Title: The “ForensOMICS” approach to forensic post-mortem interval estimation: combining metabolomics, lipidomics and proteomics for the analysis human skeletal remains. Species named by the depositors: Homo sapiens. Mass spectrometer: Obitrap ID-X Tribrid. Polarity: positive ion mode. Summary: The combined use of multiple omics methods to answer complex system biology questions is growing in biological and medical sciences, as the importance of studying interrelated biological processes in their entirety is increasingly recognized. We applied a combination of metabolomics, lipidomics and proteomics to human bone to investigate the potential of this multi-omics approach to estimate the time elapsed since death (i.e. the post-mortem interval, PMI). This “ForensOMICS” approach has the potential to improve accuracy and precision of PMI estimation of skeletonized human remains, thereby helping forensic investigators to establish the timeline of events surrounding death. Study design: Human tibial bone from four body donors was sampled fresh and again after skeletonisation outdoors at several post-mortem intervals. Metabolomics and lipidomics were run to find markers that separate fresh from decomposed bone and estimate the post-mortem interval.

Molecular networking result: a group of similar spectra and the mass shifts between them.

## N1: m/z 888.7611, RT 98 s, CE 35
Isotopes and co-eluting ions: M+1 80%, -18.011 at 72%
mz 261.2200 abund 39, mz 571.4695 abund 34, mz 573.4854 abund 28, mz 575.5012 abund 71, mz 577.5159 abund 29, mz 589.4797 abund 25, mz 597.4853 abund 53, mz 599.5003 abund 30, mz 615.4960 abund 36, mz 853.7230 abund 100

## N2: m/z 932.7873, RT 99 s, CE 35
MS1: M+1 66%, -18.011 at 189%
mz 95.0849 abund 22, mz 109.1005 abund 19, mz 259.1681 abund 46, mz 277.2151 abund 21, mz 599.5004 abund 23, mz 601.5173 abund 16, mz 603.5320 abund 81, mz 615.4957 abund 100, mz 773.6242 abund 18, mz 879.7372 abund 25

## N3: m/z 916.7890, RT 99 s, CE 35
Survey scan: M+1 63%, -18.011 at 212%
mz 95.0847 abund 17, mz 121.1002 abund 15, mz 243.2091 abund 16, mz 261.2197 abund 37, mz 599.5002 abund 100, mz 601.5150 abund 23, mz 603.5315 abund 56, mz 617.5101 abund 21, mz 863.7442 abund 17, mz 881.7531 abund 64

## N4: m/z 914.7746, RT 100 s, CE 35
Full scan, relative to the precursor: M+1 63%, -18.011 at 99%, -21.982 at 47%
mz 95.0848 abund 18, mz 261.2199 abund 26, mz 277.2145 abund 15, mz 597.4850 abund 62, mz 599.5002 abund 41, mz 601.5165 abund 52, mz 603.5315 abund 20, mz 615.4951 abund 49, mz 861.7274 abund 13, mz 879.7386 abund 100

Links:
N4 to N3: +2.0144, +H2
N1 to N4: +26.0135, +C2H2
N3 to N2: +15.9983, +O

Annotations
N4: Level 3: C57H100O7 | [M+NH4]+ | TG 54:5;O or isomer. (triacylglycerol)
N3: C57H102O7, [M+NH4]+: TG 54:4;O or an isomer (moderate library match). Sum composition; the individual chains are not resolved. (triacylglycerol)
N1: Ion formula C55H102NO7+; adduct and structure open. Another ion of the same compound would help confirm this.
N2: Propagated from N3 (+O): C57H102O8 as [M+NH4]+. Likely change: an extra oxygen (hydroxylated or oxidized form).
